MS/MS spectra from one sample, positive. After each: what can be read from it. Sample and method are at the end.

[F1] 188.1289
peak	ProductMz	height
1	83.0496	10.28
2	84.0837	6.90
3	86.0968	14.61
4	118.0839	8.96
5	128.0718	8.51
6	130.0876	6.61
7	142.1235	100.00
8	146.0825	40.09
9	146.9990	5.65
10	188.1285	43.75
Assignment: Fragments: 146.0825 C6H12NO3+, 142.1235 C8H16NO+, 86.0968 C5H12N+, 83.0496 C5H7O+. Likely formula C9H17NO3 ([M+H]+, ion C9H18NO3+). Confidence 0.91. RT = 37 s

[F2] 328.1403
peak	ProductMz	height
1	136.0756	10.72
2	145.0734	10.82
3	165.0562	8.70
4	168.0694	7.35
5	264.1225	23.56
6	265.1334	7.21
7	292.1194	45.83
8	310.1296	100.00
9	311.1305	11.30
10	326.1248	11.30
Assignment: Fragments: 310.1296 C15H20NO6+, 292.1194 C15H18NO5+, 136.0756 C8H10NO+. Tentative composition C15H22NO7+. Confidence 0.61. RT = 40 s

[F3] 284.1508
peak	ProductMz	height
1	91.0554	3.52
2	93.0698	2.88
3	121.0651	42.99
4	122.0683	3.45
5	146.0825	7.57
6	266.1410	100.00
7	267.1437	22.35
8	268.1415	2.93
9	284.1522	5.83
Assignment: Peaks explained: 266.1410 C14H20NO4+, 146.0825 C6H12NO3+, 121.0651 C8H9O+. Likely formula C14H21NO5 ([M+H]+, ion C14H22NO5+). Confidence 0.91. RT = 124 s

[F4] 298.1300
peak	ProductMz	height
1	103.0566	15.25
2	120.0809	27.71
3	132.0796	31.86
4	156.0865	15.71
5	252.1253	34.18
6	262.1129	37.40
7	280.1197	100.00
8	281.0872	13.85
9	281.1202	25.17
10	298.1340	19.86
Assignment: Assigned ions: 280.1197 C14H18NO5+, 252.1253 C13H18NO4+. Composition C14H20NO6+; not identified further. Confidence 0.98. RT = 130 s

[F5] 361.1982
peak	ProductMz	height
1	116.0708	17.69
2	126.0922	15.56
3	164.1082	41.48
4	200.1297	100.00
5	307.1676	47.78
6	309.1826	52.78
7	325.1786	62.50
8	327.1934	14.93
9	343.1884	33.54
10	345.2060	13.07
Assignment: Peaks explained: 325.1786 C16H25N2O5+, 307.1676 C16H23N2O4+, 200.1297 C10H18NO3+. Tentative composition C16H29N2O7+. Confidence 0.77. RT = 154 s

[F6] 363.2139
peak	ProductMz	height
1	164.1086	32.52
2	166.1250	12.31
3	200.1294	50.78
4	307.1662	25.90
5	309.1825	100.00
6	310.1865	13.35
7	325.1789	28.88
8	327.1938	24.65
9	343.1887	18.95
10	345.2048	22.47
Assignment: Assigned ions: 327.1938 C16H27N2O5+, 309.1825 C16H25N2O4+, 200.1294 C10H18NO3+, 164.1086 C10H14NO+. Likely formula C16H30N2O7 ([M+H]+, ion C16H31N2O7+). Confidence 0.82. RT = 155 s

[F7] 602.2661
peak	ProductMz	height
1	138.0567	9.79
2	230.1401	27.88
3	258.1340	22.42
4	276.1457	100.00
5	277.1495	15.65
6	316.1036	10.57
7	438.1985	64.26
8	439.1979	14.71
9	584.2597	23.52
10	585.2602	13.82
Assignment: Assigned ions: 584.2597 C24H42NO15+, 439.1979 C22H31O9+, 438.1985 C18H32NO11+, 276.1457 C12H22NO6+, 258.1340 C12H20NO5+, 230.1401 C11H20NO4+. Likely formula C24H43NO16 ([M+H]+, ion C24H44NO16+). Confidence 0.92. RT = 156 s

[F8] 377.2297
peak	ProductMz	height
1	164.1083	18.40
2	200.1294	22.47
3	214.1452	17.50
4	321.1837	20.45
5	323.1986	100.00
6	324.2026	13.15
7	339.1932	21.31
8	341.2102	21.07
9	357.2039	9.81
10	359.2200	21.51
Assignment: Fragments: 359.2200 C17H31N2O6+, 323.1986 C17H27N2O4+, 200.1294 C10H18NO3+. Likely formula C17H32N2O7 ([M+H]+, ion C17H33N2O7+). Confidence 0.81. RT = 164 s

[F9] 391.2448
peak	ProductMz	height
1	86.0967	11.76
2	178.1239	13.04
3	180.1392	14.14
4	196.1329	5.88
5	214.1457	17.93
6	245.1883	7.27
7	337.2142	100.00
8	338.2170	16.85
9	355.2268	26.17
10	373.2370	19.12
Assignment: Peaks explained: 373.2370 C18H33N2O6+, 337.2142 C18H29N2O4+. Likely formula C18H34N2O7 ([M+H]+, ion C18H35N2O7+). Confidence 0.94. RT = 167 s

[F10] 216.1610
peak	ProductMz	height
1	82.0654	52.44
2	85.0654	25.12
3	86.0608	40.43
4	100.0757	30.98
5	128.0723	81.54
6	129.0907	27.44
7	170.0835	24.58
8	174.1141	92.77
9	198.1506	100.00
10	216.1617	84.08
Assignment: Fragment formulas: 198.1506 C11H20NO2+, 174.1141 C8H16NO3+, 128.0723 C6H10NO2+, 100.0757 C5H10NO+, 86.0608 C4H8NO+, 82.0654 C5H8N+. Composition C11H22NO3+; not identified further. Confidence 0.99. RT = 167 s

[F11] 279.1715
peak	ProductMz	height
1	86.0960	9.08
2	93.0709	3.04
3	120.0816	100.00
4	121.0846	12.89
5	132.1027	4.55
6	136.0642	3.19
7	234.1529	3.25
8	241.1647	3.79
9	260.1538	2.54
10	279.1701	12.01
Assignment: Fragment formulas: 132.1027 C6H14NO2+, 120.0816 C8H10N+, 86.0960 C5H12N+. Putatively H-Phe-Leu-OH (C15H22N2O3, [M+H]+): CC(C)CC(NC(=O)C(N)Cc1ccccc1)C(=O)O Alternative with the same formula: Phenylalanylisoleucine (CCC(C)C(NC(=O)C(N)Cc1ccccc1)C(=O)O). RT = 167 s

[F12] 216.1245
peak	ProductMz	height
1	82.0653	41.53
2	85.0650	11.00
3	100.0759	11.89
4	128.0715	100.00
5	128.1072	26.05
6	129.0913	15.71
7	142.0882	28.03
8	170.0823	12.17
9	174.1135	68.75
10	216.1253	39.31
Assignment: Fragment formulas: 174.1135 C8H16NO3+, 128.0715 C6H10NO2+, 82.0653 C5H8N+. Composition C10H18NO4+; not identified further. Confidence 0.99. RT = 169 s

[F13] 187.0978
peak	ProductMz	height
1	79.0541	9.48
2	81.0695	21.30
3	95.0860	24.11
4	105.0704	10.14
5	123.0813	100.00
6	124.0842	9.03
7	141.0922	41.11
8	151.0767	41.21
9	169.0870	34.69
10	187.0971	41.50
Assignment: Fragment formulas: 169.0870 C9H13O3+, 151.0767 C9H11O2+, 141.0922 C8H13O2+, 123.0813 C8H11O+, 95.0860 C7H11+, 81.0695 C6H9+. Likely formula C9H14O4 ([M+H]+, ion C9H15O4+). Confidence 0.97. RT = 170 s.
Structure candidates for C9H14O4 [M+H]+, most likely first: 3-(7-oxooxepan-2-yl)propanoic acid, O=C(O)CCC1CCCCC(=O)O1: 0.06 | other: 0.94

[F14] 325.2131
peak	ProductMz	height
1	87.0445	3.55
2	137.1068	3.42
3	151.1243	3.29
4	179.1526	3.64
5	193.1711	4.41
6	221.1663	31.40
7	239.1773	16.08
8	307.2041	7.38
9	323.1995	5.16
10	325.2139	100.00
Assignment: Main product ions: 307.2041 C17H27N2O3+, 239.1773 C13H23N2O2+, 221.1663 C13H21N2O+. Tentative composition C17H29N2O4+. Confidence 0.66. RT = 171 s

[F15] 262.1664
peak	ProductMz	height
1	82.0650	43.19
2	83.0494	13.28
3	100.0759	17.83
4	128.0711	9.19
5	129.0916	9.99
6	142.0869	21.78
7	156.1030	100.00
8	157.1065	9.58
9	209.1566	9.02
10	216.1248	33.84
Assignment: Fragment formulas: 216.1248 C10H18NO4+, 156.1030 C8H14NO2+, 82.0650 C5H8N+. Composition C12H24NO5+; not identified further. Class: Carboxylic acids and derivatives. Confidence 1.00. RT = 172 s

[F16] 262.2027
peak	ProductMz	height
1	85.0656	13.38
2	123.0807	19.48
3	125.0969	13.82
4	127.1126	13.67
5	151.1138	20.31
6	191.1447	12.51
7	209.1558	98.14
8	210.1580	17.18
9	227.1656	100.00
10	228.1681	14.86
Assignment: Fragments: 227.1656 C13H23O3+, 209.1558 C13H21O2+, 127.1126 C8H15O+, 125.0969 C8H13O+, 123.0807 C8H11O+, 85.0656 C5H9O+. Likely formula C13H24O4 ([M+NH4]+, ion C13H28NO4+). Confidence 0.94. RT = 179 s.
Structure candidates for C13H24O4 [M+NH4]+, most likely first: CC(=O)CCC(O)C1(C)CCC(C(C)(C)O)O1: 0.11 | other: 0.89

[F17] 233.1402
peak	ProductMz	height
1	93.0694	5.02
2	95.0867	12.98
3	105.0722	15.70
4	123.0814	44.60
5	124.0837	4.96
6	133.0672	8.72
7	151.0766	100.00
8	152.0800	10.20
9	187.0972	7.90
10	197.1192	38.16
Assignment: Assigned ions: 197.1192 C11H17O3+, 187.0972 C9H15O4+, 151.0766 C9H11O2+, 123.0814 C8H11O+, 95.0867 C7H11+. Likely formula C11H20O5 ([M+H]+, ion C11H21O5+). Confidence 0.95. RT = 181 s

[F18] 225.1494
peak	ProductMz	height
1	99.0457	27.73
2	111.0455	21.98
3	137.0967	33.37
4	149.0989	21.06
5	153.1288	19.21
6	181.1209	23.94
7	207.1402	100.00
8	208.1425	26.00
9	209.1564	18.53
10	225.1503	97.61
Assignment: Fragment formulas: 207.1402 C13H19O2+, 153.1288 C10H17O+, 137.0967 C9H13O+, 111.0455 C6H7O2+. Composition C13H21O3+; not identified further. Confidence 0.98. RT = 186 s

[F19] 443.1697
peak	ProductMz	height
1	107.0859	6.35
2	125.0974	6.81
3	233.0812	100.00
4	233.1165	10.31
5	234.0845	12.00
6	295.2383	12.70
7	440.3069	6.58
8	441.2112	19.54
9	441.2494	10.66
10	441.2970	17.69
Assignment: Fragments: 233.1165 C12H18NaO3+, 233.0812 C13H13O4+, 125.0974 C8H13O+, 107.0859 C8H11+. Composition C22H28NaO8+; not identified further. Confidence 0.91. RT = 190 s

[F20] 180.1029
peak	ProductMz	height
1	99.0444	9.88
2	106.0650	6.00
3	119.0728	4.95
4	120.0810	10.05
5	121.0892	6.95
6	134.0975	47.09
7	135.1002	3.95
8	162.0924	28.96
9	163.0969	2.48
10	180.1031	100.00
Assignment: Fragment formulas: 162.0924 C10H12NO+, 134.0975 C9H12N+, 120.0810 C8H10N+, 106.0650 C7H8N+, 99.0444 C5H7O2+. Likely formula C10H13NO2 ([M+H]+, ion C10H14NO2+). Confidence 0.84. RT = 192 s

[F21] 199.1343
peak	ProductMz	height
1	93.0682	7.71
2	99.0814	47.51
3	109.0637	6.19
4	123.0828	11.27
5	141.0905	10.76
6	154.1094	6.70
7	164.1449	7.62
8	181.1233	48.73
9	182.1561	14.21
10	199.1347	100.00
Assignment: Fragments: 181.1233 C11H17O2+, 99.0814 C6H11O+. Composition C11H19O3+; not identified further. Confidence 0.95. RT = 194 s.
Structure candidates for C11H18O3 [M+H]+, most likely first: 5-hydroxy-3,4-dimethyl-5-pentylfuran-2-one, CCCCCC1(O)OC(=O)C(C)=C1C: 0.20 | 3-hexylidene-4-hydroxy-5-methyloxolan-2-one, CCCCCC=C1C(=O)OC(C)C1O: 0.07 | 2,3-dihydrofuran-5-yl-(2-methyloxan-2-yl)methanol, CC1(C(O)C2=CCCO2)CCCCO1: 0.06 | other: 0.67

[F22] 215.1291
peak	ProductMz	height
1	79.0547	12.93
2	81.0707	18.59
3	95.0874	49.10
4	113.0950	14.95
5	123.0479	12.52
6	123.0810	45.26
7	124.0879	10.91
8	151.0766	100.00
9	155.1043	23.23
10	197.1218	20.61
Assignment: Fragment formulas: 151.0766 C9H11O2+, 123.0810 C8H11O+, 81.0707 C6H9+. Composition C11H19O4+; not identified further. Confidence 0.96. RT = 197 s

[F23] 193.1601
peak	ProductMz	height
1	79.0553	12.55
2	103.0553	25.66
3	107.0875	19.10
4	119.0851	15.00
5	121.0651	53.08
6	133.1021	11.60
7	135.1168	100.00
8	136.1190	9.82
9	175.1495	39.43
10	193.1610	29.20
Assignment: Peaks explained: 175.1495 C13H19+, 135.1168 C10H15+, 133.1021 C10H13+, 121.0651 C8H9O+, 103.0553 C8H7+, 79.0553 C6H7+. Composition C13H21O+; not identified further. Confidence 1.00. RT = 207 s.
Structure candidates for C13H20O [M+H]+, most likely first: Ionone, CC(=O)C=CC1C(C)=CCCC1(C)C: 0.25 | beta-ionone, CC(=O)C=CC1=C(C)CCCC1(C)C: 0.13 | pseudoionone, CC(=O)C=CC=C(C)CCC=C(C)C: 0.11 | other: 0.51

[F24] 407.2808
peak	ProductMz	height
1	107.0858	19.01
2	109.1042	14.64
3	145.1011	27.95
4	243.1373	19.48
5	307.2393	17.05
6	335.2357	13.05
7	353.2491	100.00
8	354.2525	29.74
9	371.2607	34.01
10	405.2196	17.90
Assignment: Assigned ions: 371.2607 C24H35O3+, 353.2491 C24H33O2+, 145.1011 C11H13+, 107.0858 C8H11+. Composition C24H39O5+; not identified further. Class: Steroids and steroid derivatives. Confidence 1.00. RT = 223 s.
Structure candidates, most likely first: 3-alpha-7-beta-12-keto, CC(CCC(=O)O)C1CCC2C3C(O)CC4CC(O)CCC4(C)C3CC(=O)C12C as [M+H]+: 0.07 | 3alpha,12beta-Dihydroxy-11-oxo-5beta-cholan-24-oic Acid, CC(CCC(=O)O)C1CCC2C3CCC4CC(O)CCC4(C)C3C(=O)C(O)C12C as [M+H]+: 0.06 | 7-Ketodeoxycholic acid, CC(CCC(=O)O)C1CCC2C3C(=O)CC4CC(O)CCC4(C)C3CC(O)C12C as [M+H]+: 0.05 | CC(CCC(=O)O)C1CCC2C3C(O)C(O)C4CC(O)CCC4(C)C3CC(O)C12C as [M+H-H2O]+: 0.04 | other: 0.78

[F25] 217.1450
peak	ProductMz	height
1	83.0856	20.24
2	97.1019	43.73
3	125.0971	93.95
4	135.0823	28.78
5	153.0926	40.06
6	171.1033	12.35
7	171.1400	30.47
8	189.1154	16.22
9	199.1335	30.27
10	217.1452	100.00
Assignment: Composition C11H21O4+; not identified further. Confidence 1.00. RT = 224 s

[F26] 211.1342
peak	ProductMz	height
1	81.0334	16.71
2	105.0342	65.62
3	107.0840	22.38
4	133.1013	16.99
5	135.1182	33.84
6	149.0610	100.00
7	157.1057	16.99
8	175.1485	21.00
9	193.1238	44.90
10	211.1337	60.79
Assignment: Fragments: 193.1238 C12H17O2+, 149.0610 C9H9O2+, 105.0342 C7H5O+. Composition C12H19O3+; not identified further. Confidence 0.99. RT = 225 s

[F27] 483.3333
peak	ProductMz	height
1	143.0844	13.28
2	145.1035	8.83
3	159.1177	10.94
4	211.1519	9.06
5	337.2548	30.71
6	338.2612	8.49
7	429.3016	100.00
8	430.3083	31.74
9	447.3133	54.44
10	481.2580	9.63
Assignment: Assigned ions: 447.3133 C27H43O5+, 429.3016 C27H41O4+, 337.2548 C24H33O+. Likely formula C27H46O7 ([M+H]+, ion C27H47O7+). Class: Steroids and steroid derivatives. Confidence 0.91. RT = 225 s.
Structure candidates for C27H46O7 [M+H]+, most likely first: CC(CCC(=O)OCC(O)CO)C1CCC2C3C(O)CC4CC(O)CCC4(C)C3CC(O)C12C (in silico): 0.08 | CC(CCC(=O)OC(CO)CO)C1CCC2C3C(O)CC4CC(O)CCC4(C)C3CC(O)C12C (in silico): 0.05 | other: 0.87

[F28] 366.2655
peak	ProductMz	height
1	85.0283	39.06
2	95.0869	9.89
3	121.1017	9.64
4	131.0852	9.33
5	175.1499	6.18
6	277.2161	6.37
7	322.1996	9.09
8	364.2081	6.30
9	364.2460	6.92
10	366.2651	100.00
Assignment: Assigned ions: 175.1499 C13H19+, 121.1017 C9H13+, 95.0869 C7H11+, 85.0283 C4H5O2+. Composition C21H36NO4+; not identified further. Confidence 0.93. RT = 235 s

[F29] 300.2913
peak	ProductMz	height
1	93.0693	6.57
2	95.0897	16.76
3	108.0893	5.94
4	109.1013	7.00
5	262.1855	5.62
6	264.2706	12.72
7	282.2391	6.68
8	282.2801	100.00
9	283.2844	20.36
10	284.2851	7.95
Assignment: Fragment formulas: 282.2801 C18H36NO+, 264.2706 C18H34N+, 109.1013 C8H13+. Composition C18H38NO2+; not identified further. Confidence 1.00. RT = 282 s

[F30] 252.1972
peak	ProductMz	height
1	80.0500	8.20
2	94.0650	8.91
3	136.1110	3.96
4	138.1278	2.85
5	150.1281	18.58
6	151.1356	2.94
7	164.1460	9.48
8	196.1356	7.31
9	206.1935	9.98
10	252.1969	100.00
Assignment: Fragments: 150.1281 C10H16N+, 94.0650 C6H8N+, 80.0500 C5H6N+. Composition C15H26NO2+; not identified further. Class: Carboxylic acids and derivatives. Confidence 0.98. RT = 325 s

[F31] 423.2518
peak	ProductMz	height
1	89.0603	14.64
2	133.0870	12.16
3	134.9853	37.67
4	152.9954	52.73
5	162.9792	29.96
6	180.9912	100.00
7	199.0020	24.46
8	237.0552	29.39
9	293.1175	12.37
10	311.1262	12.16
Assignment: Fragments: 180.9912 C4H6O6P+, 162.9792 C4H4O5P+, 152.9954 C3H6O5P+, 134.9853 C3H4O4P+. Likely formula C20H39O7P ([M+H]+, ion C20H40O7P+). Confidence 0.99. RT = 374 s.
Structure candidates for C20H39O7P [M+H]+, most likely first: dibutyl 2-dibutoxyphosphorylbutanedioate, CCCCOC(=O)CC(C(=O)OCCCC)P(=O)(OCCCC)OCCCC: 0.34 | (1,4-dioctoxy-1,4-dioxobutan-2-yl)phosphonic acid, CCCCCCCCOC(=O)CC(C(=O)OCCCCCCCC)P(=O)(O)O: 0.07 | other: 0.59

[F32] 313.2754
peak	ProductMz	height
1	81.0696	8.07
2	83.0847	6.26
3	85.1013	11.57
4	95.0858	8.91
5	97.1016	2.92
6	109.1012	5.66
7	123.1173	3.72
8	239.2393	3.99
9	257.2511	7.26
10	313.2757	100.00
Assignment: Fragment formulas: 95.0858 C7H11+, 85.1013 C6H13+. Composition C19H37O3+; not identified further. Class: Glycerolipids. Confidence 1.00. RT = 398 s

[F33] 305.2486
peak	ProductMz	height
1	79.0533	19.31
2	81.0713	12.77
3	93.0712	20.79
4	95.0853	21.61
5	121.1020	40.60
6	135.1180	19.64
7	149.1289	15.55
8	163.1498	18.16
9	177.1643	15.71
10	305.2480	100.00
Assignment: Fragments: 135.1180 C10H15+, 121.1020 C9H13+, 95.0853 C7H11+, 93.0712 C7H9+. Composition C20H33O2+; not identified further. Confidence 1.00. RT = 402 s

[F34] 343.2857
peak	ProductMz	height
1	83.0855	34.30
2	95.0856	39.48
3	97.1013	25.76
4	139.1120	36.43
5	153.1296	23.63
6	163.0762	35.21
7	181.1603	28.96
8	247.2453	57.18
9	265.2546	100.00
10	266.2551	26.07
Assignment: Assigned ions: 265.2546 C18H33O+, 95.0856 C7H11+. Likely formula C20H38O4 ([M+H]+, ion C20H39O4+). Confidence 0.95. RT = 412 s.
Structure candidates for C20H38O4 [M+H]+, most likely first: 9-acetyloxyoctadecanoic acid, CCCCCCCCCC(CCCCCCCC(=O)O)OC(C)=O: 0.07 | 12-acetyloxyoctadecanoic acid, CCCCCCC(CCCCCCCCCCC(=O)O)OC(C)=O: 0.05 | other: 0.88

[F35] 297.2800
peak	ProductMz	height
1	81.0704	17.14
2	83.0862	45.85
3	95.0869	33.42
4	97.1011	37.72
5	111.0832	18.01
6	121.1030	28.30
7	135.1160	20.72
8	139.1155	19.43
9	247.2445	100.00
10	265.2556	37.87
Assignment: Peaks explained: 247.2445 C18H31+, 97.1011 C7H13+, 95.0869 C7H11+, 83.0862 C6H11+. Composition C19H37O2+; not identified further. Confidence 1.00. RT = 419 s

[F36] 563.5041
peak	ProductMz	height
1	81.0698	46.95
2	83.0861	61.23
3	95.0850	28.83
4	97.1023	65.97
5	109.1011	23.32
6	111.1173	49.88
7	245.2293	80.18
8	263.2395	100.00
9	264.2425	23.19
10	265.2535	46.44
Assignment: Assigned ions: 263.2395 C18H31O+, 97.1023 C7H13+, 83.0861 C6H11+. Composition C36H67O4+; not identified further. Confidence 1.00. RT = 525 s

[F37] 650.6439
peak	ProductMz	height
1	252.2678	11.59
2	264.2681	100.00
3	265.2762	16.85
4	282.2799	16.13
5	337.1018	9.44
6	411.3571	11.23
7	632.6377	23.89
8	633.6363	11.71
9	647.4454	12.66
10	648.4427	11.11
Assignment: Fragments: 632.6377 C42H82NO2+, 282.2799 C18H36NO+. [M+H]+ of Cer 18:1;O2/24:0, C42H83NO3 (rule-based lipid annotation). RT = 539 s

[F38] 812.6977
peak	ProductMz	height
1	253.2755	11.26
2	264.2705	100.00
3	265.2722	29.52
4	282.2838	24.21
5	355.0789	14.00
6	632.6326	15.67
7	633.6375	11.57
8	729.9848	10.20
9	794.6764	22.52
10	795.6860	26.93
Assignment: Fragment formulas: 633.6375 C46H81+, 264.2705 C18H34N+. Level 3: HexCer 18:1;O2/24:0 | C48H93NO8 | [M+H]+. Double-bond positions are not determined. RT = 579 s

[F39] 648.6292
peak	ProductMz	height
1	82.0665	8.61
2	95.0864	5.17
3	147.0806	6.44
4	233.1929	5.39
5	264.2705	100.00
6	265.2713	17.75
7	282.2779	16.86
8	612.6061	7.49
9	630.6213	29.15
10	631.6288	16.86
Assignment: Fragment formulas: 630.6213 C42H80NO2+, 264.2705 C18H34N+, 147.0806 C10H11O+, 82.0665 C5H8N+. Likely formula C42H81NO3 ([M+H]+, ion C42H82NO3+). Class: Sphingolipids. Confidence 0.93. RT = 581 s

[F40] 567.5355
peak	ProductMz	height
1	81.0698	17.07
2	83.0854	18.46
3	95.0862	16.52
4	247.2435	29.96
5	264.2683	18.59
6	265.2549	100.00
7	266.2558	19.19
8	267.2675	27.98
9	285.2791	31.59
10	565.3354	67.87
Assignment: Main product ions: 285.2791 C18H37O2+, 265.2549 C18H33O+, 247.2435 C18H31+. Composition C36H71O4+; not identified further. Class: Fatty Acyls. Confidence 0.98. RT = 597 s

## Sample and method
Sample origin: Homo sapiens
MS platform: maXis
Study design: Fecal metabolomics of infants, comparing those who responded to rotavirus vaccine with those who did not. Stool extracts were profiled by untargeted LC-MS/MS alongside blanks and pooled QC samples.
Sample: clinical group: rotavirus vaccine responder; extract: 90% ethanol; treatment: antibiotic use: Never; cesarean delivery: No; material: stool
Study: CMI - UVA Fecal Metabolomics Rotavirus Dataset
